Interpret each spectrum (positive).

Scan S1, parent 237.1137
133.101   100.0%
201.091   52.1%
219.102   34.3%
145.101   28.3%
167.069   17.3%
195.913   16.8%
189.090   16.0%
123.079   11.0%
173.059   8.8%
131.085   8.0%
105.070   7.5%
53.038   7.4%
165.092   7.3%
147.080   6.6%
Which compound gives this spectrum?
C13H17O4+; most likely C13H16O4 as [M+H]+. No structure assigned. Eluted at 187 s.
Fragment ions: 53.038 C4H5+; 105.070 C8H9+; 123.079 C8H11O+; 131.085 C10H11+; 133.101 C10H13+; 145.101 C11H13+ (C2H4O4 lost); 147.080 C10H11O+ (C3H6O3 lost); 165.092 C10H13O2+ (C3H4O2 lost); 167.069 C9H11O3+ (C4H6O lost); 173.059 C11H9O2+ (C2H8O2 lost); 189.090 C12H13O2+ (CH4O2 lost); 201.091 C13H13O2+ (2 H2O lost); 219.102 C13H15O3+ (H2O lost)

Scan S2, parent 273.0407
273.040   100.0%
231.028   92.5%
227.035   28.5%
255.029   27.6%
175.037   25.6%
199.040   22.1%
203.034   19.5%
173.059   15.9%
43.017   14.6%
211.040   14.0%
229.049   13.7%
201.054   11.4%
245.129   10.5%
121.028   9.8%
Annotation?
C14H9O6+; most likely C14H8O6 as [M+H]+. No structure assigned. Eluted at 176 s.
Fragment ions: 43.017 C2H3O+; 121.028 C7H5O2+; 173.059 C11H9O2+ (C3O4 lost); 175.037 C10H7O3+ (C4H2O3 lost); 199.040 C12H7O3+ (C2H2O3 lost); 201.054 C12H9O3+ (C2O3 lost); 203.034 C11H7O4+ (C3H2O2 lost); 211.040 C13H7O3+ (CH2O3 lost); 229.049 C13H9O4+ (CO2 lost); 231.028 C12H7O5+ (C2H2O lost); 273.040 precursor

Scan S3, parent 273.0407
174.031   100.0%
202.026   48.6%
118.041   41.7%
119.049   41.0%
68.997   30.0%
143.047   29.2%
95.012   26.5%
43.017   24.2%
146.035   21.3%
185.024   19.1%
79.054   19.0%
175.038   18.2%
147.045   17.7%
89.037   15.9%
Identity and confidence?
Composition C14H9O6+; not identified further. Eluted at 173 s.
Fragment ions: 43.017 C2H3O+; 68.997 C3HO2+; 89.037 C7H5+; 95.012 C5H3O2+; 143.047 C10H7O+; 175.038 C10H7O3+ (C4H2O3 lost)

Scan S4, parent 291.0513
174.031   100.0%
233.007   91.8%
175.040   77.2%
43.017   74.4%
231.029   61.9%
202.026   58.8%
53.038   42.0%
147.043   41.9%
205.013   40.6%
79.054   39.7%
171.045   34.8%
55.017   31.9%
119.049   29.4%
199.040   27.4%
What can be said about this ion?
C14H11O7+; most likely C14H10O7 as [M+H]+. No structure assigned. Eluted at 172 s.
Fragment ions: 43.017 C2H3O+; 53.038 C4H5+; 55.017 C3H3O+; 79.054 C6H7+; 119.049 C8H7O+; 147.043 C9H7O2+; 171.045 C11H7O2+; 199.040 C12H7O3+ (C2H4O4 lost); 231.029 C12H7O5+ (C2H4O2 lost)

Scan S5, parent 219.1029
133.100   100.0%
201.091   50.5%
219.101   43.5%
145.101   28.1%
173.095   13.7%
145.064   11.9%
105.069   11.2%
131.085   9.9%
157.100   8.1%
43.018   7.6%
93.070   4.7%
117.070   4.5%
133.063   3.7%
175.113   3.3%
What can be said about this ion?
Composition C13H15O3+; not identified further. Eluted at 187 s.
Fragment ions: 43.018 C2H3O+; 93.070 C7H9+; 105.069 C8H9+; 117.070 C9H9+; 131.085 C10H11+ (C3H4O3 lost); 133.100 C10H13+ (C3H2O3 lost); 145.064 C10H9O+ (C3H6O2 lost); 145.101 C11H13+ (C2H2O3 lost); 157.100 C12H13+ (CH2O3 lost); 173.095 C12H13O+ (CH2O2 lost); 201.091 C13H13O2+ (H2O lost); 219.101 precursor

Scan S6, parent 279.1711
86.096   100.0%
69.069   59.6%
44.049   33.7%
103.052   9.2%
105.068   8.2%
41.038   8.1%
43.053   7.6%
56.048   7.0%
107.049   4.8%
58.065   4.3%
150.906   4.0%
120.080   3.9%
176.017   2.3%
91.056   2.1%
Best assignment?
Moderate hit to H-Leu-Phe-OH, CC(C)CC(N)C(=O)NC(Cc1ccccc1)C(=O)O; C15H22N2O3 as [M+H]+. The formula is firmer than the structure. Compound class: Carboxylic acids and derivatives. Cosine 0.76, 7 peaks. Eluted at 169 s.
Fragment ions: 41.038 C3H5+; 43.053 C3H7+; 44.049 C2H6N+; 69.069 C5H9+; 86.096 C5H12N+; 103.052 C8H7+; 120.080 C8H10N+

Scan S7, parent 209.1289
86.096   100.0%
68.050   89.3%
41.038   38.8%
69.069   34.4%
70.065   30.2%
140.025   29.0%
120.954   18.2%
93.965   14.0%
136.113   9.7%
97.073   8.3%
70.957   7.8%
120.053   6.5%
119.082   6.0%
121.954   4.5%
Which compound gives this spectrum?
Composition C11H17N2O2+; not identified further. Class: Carboxylic acids and derivatives. Eluted at 167 s.
Fragment ions: 41.038 C3H5+; 68.050 C4H6N+; 69.069 C5H9+; 70.065 C4H8N+; 86.096 C5H12N+; 119.082 C4H11N2O2+ (C7H6 lost); 136.113 C9H14N+ (C2H3NO2 lost)

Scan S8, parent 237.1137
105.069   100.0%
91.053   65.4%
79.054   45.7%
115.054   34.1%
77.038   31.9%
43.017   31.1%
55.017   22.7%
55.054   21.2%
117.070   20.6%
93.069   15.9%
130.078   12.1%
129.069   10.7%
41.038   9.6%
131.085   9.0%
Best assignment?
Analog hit: 3-methylidene-4-[(E)-3-methyl-4-(4-methyl-5-oxooxolan-2-yl)but-2-enyl]oxolan-2-one | C=C1C(=O)OCC1CC=C(C)CC1CC(C)C(=O)O1 | [M+H]+ | delta -28.0313 | -C2H4. Ion C13H17O4+, neutral C13H16O4. The link is tentative. Eluted at 185 s.
Fragment ions: 41.038 C3H5+; 43.017 C2H3O+; 55.054 C4H7+; 77.038 C6H5+; 79.054 C6H7+; 91.053 C7H7+; 93.069 C7H9+; 105.069 C8H9+; 115.054 C9H7+; 117.070 C9H9+; 129.069 C10H9+; 131.085 C10H11+

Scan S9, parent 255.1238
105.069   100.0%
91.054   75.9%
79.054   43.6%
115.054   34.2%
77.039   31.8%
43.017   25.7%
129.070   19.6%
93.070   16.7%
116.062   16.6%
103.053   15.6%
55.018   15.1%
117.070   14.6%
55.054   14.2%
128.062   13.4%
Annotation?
C13H19O5+; most likely C13H18O5 as [M+H]+. No structure assigned. Eluted at 190 s.
Fragment ions: 43.017 C2H3O+; 55.018 C3H3O+; 55.054 C4H7+; 77.039 C6H5+; 79.054 C6H7+; 91.054 C7H7+; 93.070 C7H9+; 103.053 C8H7+; 105.069 C8H9+; 115.054 C9H7+; 117.070 C9H9+; 129.070 C10H9+

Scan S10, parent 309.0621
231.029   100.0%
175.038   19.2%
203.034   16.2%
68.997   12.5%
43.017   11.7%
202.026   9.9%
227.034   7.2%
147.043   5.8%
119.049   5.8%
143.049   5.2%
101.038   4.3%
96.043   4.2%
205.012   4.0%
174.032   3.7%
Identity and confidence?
C14H13O8+; most likely C14H12O8 as [M+H]+. No structure assigned. Eluted at 179 s.
Fragment ions: 43.017 C2H3O+; 68.997 C3HO2+; 101.038 C8H5+; 119.049 C8H7O+; 143.049 C10H7O+; 147.043 C9H7O2+; 175.038 C10H7O3+; 203.034 C11H7O4+; 227.034 C13H7O4+ (CH6O4 lost); 231.029 C12H7O5+ (C2H6O3 lost)
Structure candidates for C14H12O8 [M+H]+, most likely first: 35% CC(=O)CC(O)c1coc2cc(O)c(O)c(C(=O)O)c2c1=O; 65% none of these

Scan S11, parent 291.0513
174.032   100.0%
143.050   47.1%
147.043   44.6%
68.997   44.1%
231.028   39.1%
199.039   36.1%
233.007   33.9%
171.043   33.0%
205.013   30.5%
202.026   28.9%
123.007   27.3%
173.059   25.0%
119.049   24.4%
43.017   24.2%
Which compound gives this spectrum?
C14H11O7+; most likely C14H10O7 as [M+H]+. No structure assigned. Eluted at 175 s.
Fragment ions: 43.017 C2H3O+; 68.997 C3HO2+; 119.049 C8H7O+; 143.050 C10H7O+; 147.043 C9H7O2+; 171.043 C11H7O2+; 173.059 C11H9O2+; 199.039 C12H7O3+ (C2H4O4 lost); 231.028 C12H7O5+ (C2H4O2 lost)

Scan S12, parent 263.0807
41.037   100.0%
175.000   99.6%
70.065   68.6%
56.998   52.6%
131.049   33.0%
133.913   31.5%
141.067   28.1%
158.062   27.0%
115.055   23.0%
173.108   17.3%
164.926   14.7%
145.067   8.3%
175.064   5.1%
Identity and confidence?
C14H12N2NaO2+; most likely C14H12N2O2 as [M+Na]+. No structure assigned. This ion alone may not settle the call. Eluted at 165 s.
Fragment ions: 41.037 C3H5+; 56.998 C2HO2+; 70.065 C4H8N+; 115.055 C9H7+; 131.049 C9H7O+

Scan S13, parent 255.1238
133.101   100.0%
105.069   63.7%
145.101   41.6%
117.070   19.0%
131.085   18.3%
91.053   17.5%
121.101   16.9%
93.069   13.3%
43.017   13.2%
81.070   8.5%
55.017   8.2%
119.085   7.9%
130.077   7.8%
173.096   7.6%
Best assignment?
C13H19O5+; most likely C13H18O5 as [M+H]+. No structure assigned. Eluted at 184 s.
Fragment ions: 43.017 C2H3O+; 55.017 C3H3O+; 81.070 C6H9+; 91.053 C7H7+; 93.069 C7H9+; 105.069 C8H9+; 117.070 C9H9+; 119.085 C9H11+; 121.101 C9H13+; 131.085 C10H11+; 133.101 C10H13+; 145.101 C11H13+; 173.096 C12H13O+ (CH6O4 lost)

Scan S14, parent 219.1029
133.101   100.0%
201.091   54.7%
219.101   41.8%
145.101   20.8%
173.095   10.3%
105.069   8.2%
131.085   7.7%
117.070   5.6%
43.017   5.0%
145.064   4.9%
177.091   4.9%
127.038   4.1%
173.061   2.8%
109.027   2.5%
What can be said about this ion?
Composition C13H15O3+; not identified further. Eluted at 185 s.
Fragment ions: 43.017 C2H3O+; 105.069 C8H9+; 117.070 C9H9+; 127.038 C6H7O3+ (C7H8 lost); 131.085 C10H11+ (C3H4O3 lost); 133.101 C10H13+ (C3H2O3 lost); 145.064 C10H9O+ (C3H6O2 lost); 145.101 C11H13+ (C2H2O3 lost); 173.095 C12H13O+ (CH2O2 lost); 177.091 C11H13O2+ (C2H2O lost); 201.091 C13H13O2+ (H2O lost); 219.101 precursor

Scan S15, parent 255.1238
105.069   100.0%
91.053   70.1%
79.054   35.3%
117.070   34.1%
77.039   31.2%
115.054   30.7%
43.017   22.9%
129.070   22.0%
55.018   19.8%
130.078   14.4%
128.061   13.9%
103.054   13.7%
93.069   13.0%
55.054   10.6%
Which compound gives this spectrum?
C13H19O5+; most likely C13H18O5 as [M+H]+. No structure assigned. Eluted at 182 s.
Fragment ions: 43.017 C2H3O+; 55.018 C3H3O+; 55.054 C4H7+; 77.039 C6H5+; 79.054 C6H7+; 91.053 C7H7+; 93.069 C7H9+; 103.054 C8H7+; 105.069 C8H9+; 115.054 C9H7+; 117.070 C9H9+; 129.070 C10H9+

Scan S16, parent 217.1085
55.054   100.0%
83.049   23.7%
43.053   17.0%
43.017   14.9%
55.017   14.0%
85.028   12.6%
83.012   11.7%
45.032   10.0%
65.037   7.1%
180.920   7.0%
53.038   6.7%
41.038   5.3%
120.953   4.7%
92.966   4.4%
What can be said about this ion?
C10H17O5+; most likely C10H16O5 as [M+H]+. No structure assigned. Eluted at 166 s.
Fragment ions: 41.038 C3H5+; 43.017 C2H3O+; 43.053 C3H7+; 45.032 C2H5O+; 53.038 C4H5+; 55.017 C3H3O+; 55.054 C4H7+; 65.037 C5H5+; 83.012 C4H3O2+; 83.049 C5H7O+; 85.028 C4H5O2+

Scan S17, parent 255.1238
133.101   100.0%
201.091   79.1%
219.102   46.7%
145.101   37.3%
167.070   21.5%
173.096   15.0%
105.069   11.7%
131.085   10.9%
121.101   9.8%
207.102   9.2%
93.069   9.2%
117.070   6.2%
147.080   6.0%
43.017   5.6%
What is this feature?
C13H19O5+; most likely C13H18O5 as [M+H]+. No structure assigned. Eluted at 184 s.
Fragment ions: 43.017 C2H3O+; 93.069 C7H9+; 105.069 C8H9+; 117.070 C9H9+; 121.101 C9H13+; 131.085 C10H11+; 133.101 C10H13+; 145.101 C11H13+; 147.080 C10H11O+; 167.070 C9H11O3+ (C4H8O2 lost); 173.096 C12H13O+ (CH6O4 lost); 201.091 C13H13O2+ (3 H2O lost); 207.102 C12H15O3+ (CH4O2 lost); 219.102 C13H15O3+ (2 H2O lost)

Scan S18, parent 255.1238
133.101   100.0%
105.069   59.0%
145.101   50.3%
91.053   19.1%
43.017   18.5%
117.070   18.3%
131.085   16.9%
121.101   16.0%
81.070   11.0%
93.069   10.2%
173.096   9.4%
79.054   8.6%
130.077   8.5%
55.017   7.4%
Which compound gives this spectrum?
C13H19O5+; most likely C13H18O5 as [M+H]+. No structure assigned. Eluted at 187 s.
Fragment ions: 43.017 C2H3O+; 55.017 C3H3O+; 79.054 C6H7+; 81.070 C6H9+; 91.053 C7H7+; 93.069 C7H9+; 105.069 C8H9+; 117.070 C9H9+; 121.101 C9H13+; 131.085 C10H11+; 133.101 C10H13+; 145.101 C11H13+; 173.096 C12H13O+ (CH6O4 lost)

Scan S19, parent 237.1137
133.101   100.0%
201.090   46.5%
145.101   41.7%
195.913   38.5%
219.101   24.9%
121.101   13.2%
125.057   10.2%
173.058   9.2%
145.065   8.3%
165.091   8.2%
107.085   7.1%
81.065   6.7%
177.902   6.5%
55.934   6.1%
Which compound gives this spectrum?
C13H17O4+; most likely C13H16O4 as [M+H]+. No structure assigned. Eluted at 190 s.
Fragment ions: 107.085 C8H11+; 121.101 C9H13+; 133.101 C10H13+; 145.065 C10H9O+ (C3H8O3 lost); 145.101 C11H13+ (C2H4O4 lost); 165.091 C10H13O2+ (C3H4O2 lost); 173.058 C11H9O2+ (C2H8O2 lost); 201.090 C13H13O2+ (2 H2O lost); 219.101 C13H15O3+ (H2O lost)

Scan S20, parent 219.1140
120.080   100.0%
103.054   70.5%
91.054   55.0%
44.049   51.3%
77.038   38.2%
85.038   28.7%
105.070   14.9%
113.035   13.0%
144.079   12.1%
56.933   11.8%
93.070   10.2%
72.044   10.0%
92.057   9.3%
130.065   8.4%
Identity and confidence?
C12H15N2O2+; most likely C12H14N2O2 as [M+H]+. No structure assigned. Class: Carboxylic acids and derivatives. Eluted at 164 s.
Fragment ions: 44.049 C2H6N+; 72.044 C3H6NO+; 77.038 C6H5+; 85.038 C3H5N2O+; 91.054 C7H7+; 93.070 C7H9+; 103.054 C8H7+; 105.070 C8H9+; 113.035 C4H5N2O2+; 120.080 C8H10N+ (C4H5NO2 lost); 130.065 C9H8N+ (C3H7NO2 lost); 144.079 C10H10N+ (C2H5NO2 lost)
Structure candidates for C12H14N2O2 [M+H]+, most likely first: 49% 3-benzyl-1-methylpiperazine-2,5-dione, CN1CC(=O)NC(Cc2ccccc2)C1=O; 17% Cyclo(L-Phe-Ala), CC1NC(=O)C(Cc2ccccc2)NC1=O; 34% none of these

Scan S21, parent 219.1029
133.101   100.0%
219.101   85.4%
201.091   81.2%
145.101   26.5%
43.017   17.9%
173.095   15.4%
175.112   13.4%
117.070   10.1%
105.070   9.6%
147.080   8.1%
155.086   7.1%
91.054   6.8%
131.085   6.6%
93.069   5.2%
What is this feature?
Composition C13H15O3+; not identified further. Co-elutes with S17, which gives this ion as a fragment: possibly formed in the source. Eluted at 183 s.
Fragment ions: 43.017 C2H3O+; 91.054 C7H7+; 93.069 C7H9+; 105.070 C8H9+; 117.070 C9H9+; 131.085 C10H11+ (C3H4O3 lost); 133.101 C10H13+ (C3H2O3 lost); 145.101 C11H13+ (C2H2O3 lost); 147.080 C10H11O+ (C3H4O2 lost); 155.086 C12H11+ (CH2O2 + H2O lost); 173.095 C12H13O+ (CH2O2 lost); 175.112 C12H15O+ (CO2 lost); 201.091 C13H13O2+ (H2O lost); 219.101 precursor

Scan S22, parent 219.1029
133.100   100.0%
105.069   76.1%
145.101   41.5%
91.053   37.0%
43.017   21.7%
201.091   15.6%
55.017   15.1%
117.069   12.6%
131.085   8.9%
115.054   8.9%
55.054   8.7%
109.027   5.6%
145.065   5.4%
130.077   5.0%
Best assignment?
Composition C13H15O3+; not identified further. Eluted at 183 s.
Fragment ions: 43.017 C2H3O+; 55.017 C3H3O+; 55.054 C4H7+; 91.053 C7H7+; 105.069 C8H9+; 109.027 C6H5O2+; 115.054 C9H7+; 117.069 C9H9+; 131.085 C10H11+ (C3H4O3 lost); 133.100 C10H13+ (C3H2O3 lost); 145.065 C10H9O+ (C3H6O2 lost); 145.101 C11H13+ (C2H2O3 lost); 201.091 C13H13O2+ (H2O lost)

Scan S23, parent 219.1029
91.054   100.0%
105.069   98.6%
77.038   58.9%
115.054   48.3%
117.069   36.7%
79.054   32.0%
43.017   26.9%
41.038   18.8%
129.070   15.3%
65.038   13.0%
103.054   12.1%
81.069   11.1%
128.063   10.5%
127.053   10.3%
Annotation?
Composition C13H15O3+; not identified further. Eluted at 185 s.
Fragment ions: 41.038 C3H5+; 43.017 C2H3O+; 65.038 C5H5+; 77.038 C6H5+; 79.054 C6H7+; 81.069 C6H9+; 91.054 C7H7+; 103.054 C8H7+; 105.069 C8H9+; 115.054 C9H7+; 117.069 C9H9+; 127.053 C10H7+ (C3H8O3 lost); 129.070 C10H9+ (C3H6O3 lost)

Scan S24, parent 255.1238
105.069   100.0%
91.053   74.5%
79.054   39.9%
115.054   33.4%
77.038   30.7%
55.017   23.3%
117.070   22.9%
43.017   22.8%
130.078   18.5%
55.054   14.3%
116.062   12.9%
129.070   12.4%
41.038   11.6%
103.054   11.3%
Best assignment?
C13H19O5+; most likely C13H18O5 as [M+H]+. No structure assigned. Eluted at 187 s.
Fragment ions: 41.038 C3H5+; 43.017 C2H3O+; 55.017 C3H3O+; 55.054 C4H7+; 77.038 C6H5+; 79.054 C6H7+; 91.053 C7H7+; 103.054 C8H7+; 105.069 C8H9+; 115.054 C9H7+; 117.070 C9H9+; 129.070 C10H9+

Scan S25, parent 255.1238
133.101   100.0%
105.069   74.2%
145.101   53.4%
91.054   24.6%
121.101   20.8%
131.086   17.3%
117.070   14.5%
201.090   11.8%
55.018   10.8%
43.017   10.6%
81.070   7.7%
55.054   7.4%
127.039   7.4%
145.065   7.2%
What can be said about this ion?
C13H19O5+; most likely C13H18O5 as [M+H]+. No structure assigned. Eluted at 182 s.
Fragment ions: 43.017 C2H3O+; 55.018 C3H3O+; 55.054 C4H7+; 81.070 C6H9+; 91.054 C7H7+; 105.069 C8H9+; 117.070 C9H9+; 121.101 C9H13+; 127.039 C6H7O3+; 131.086 C10H11+; 133.101 C10H13+; 145.065 C10H9O+; 145.101 C11H13+; 201.090 C13H13O2+ (3 H2O lost)

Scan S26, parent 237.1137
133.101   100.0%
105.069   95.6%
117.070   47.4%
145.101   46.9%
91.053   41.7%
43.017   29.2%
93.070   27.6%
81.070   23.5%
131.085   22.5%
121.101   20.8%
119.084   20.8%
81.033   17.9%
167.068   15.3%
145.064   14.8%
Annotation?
C13H17O4+; most likely C13H16O4 as [M+H]+. No structure assigned. Eluted at 187 s.
Fragment ions: 43.017 C2H3O+; 81.033 C5H5O+; 81.070 C6H9+; 91.053 C7H7+; 93.070 C7H9+; 105.069 C8H9+; 117.070 C9H9+; 119.084 C9H11+; 121.101 C9H13+; 131.085 C10H11+; 133.101 C10H13+; 145.064 C10H9O+ (C3H8O3 lost); 145.101 C11H13+ (C2H4O4 lost); 167.068 C9H11O3+ (C4H6O lost)

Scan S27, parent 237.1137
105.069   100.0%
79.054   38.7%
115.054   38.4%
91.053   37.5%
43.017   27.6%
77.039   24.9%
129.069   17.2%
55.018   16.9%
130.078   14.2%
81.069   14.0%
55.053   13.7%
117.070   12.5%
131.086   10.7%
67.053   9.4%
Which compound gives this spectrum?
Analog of Deoxyartemisinin (CC1CCC2C(C)C(=O)OC3OC4(C)CCC1C32O4); mass difference -30.0470, -C2H6. That gives C13H16O4 ([M+H]+). The scaffold is a hypothesis. Eluted at 183 s.
Fragment ions: 43.017 C2H3O+; 55.018 C3H3O+; 55.053 C4H7+; 67.053 C5H7+; 77.039 C6H5+; 79.054 C6H7+; 81.069 C6H9+; 91.053 C7H7+; 105.069 C8H9+; 115.054 C9H7+; 117.070 C9H9+; 129.069 C10H9+; 131.086 C10H11+

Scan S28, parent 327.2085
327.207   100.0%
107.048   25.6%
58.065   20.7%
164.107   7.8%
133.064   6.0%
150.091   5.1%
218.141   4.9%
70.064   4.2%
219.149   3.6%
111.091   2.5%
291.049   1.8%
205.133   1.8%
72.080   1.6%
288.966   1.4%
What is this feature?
C20H27N2O2+; most likely C20H26N2O2 as [M+H]+. No structure assigned. Eluted at 175 s.
Fragment ions: 58.065 C3H8N+; 70.064 C4H8N+; 72.080 C4H10N+; 107.048 C7H7O+; 111.091 C6H11N2+; 133.064 C9H9O+; 150.091 C9H12NO+; 164.107 C10H14NO+; 205.133 C12H17N2O+; 219.149 C13H19N2O+; 327.207 precursor
Structure candidates for C20H26N2O2 [M+H]+, most likely first: 24% CN1CC(Cc2ccc(O)cc2)N(C)CC1Cc1ccc(O)cc1; 76% none of these

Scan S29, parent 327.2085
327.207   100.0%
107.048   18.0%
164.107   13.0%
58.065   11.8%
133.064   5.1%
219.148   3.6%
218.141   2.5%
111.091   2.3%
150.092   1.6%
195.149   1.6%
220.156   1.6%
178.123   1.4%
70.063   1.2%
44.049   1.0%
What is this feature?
Composition C20H27N2O2+; not identified further. Eluted at 171 s.
Fragment ions: 44.049 C2H6N+; 58.065 C3H8N+; 70.063 C4H8N+; 107.048 C7H7O+; 111.091 C6H11N2+; 133.064 C9H9O+; 150.092 C9H12NO+; 164.107 C10H14NO+; 178.123 C11H16NO+; 195.149 C11H19N2O+; 219.148 C13H19N2O+; 327.207 precursor

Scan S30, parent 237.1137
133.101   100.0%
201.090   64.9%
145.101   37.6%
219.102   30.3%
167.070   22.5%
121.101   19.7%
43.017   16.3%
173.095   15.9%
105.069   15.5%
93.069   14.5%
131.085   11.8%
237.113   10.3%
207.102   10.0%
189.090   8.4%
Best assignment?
C13H17O4+; most likely C13H16O4 as [M+H]+. No structure assigned. Eluted at 185 s.
Fragment ions: 43.017 C2H3O+; 93.069 C7H9+; 105.069 C8H9+; 121.101 C9H13+; 131.085 C10H11+; 133.101 C10H13+; 145.101 C11H13+ (C2H4O4 lost); 167.070 C9H11O3+ (C4H6O lost); 173.095 C12H13O+ (CH2O2 + H2O lost); 189.090 C12H13O2+ (CH4O2 lost); 201.090 C13H13O2+ (2 H2O lost); 207.102 C12H15O3+ (CH2O lost); 219.102 C13H15O3+ (H2O lost); 237.113 precursor

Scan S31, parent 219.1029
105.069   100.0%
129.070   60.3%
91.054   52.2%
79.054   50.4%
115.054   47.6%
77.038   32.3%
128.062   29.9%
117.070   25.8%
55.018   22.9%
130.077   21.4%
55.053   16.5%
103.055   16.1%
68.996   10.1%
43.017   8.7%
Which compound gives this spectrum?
Composition C13H15O3+; not identified further. Eluted at 188 s.
Fragment ions: 43.017 C2H3O+; 55.018 C3H3O+; 55.053 C4H7+; 68.996 C3HO2+; 77.038 C6H5+; 79.054 C6H7+; 91.054 C7H7+; 105.069 C8H9+; 115.054 C9H7+; 117.070 C9H9+; 129.070 C10H9+ (C3H6O3 lost)

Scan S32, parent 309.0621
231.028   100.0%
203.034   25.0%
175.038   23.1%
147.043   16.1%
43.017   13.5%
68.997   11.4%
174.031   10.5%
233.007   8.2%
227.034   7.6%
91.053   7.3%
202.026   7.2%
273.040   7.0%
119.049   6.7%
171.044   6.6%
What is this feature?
C14H13O8+; most likely C14H12O8 as [M+H]+. No structure assigned. Eluted at 171 s.
Fragment ions: 43.017 C2H3O+; 68.997 C3HO2+; 91.053 C7H7+; 119.049 C8H7O+; 147.043 C9H7O2+; 171.044 C11H7O2+; 175.038 C10H7O3+; 203.034 C11H7O4+; 227.034 C13H7O4+ (CH6O4 lost); 231.028 C12H7O5+ (C2H6O3 lost); 273.040 C14H9O6+ (2 H2O lost)
Structure candidates for C14H12O8 [M+H]+, most likely first: 35% CC(=O)CC(O)c1coc2cc(O)c(O)c(C(=O)O)c2c1=O; 65% none of these

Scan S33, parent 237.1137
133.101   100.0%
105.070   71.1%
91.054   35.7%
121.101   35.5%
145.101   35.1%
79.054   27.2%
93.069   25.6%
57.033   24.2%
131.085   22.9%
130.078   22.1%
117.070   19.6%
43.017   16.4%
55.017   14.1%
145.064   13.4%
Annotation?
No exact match. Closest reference: 3-methylidene-4-[(E)-3-methyl-4-(4-methyl-5-oxooxolan-2-yl)but-2-enyl]oxolan-2-one, C=C1C(=O)OCC1CC=C(C)CC1CC(C)C(=O)O1 ([M+H]+ 265.1434), shifted by -28.0313 (-C2H4). Formula C13H16O4, [M+H]+. Treat the relationship as a lead only. Eluted at 185 s.
Fragment ions: 43.017 C2H3O+; 79.054 C6H7+; 91.054 C7H7+; 93.069 C7H9+; 105.070 C8H9+; 117.070 C9H9+; 121.101 C9H13+; 131.085 C10H11+; 133.101 C10H13+; 145.064 C10H9O+ (C3H8O3 lost); 145.101 C11H13+ (C2H4O4 lost)

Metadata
Listed for the study as a whole: Aspergillus parvulus, Aspergillus christenseniae, Talaromyces islandicus, Penicillium cf. griseofulvum
Mass spectrometer: 6545 Q-TOF LC/MS
Project: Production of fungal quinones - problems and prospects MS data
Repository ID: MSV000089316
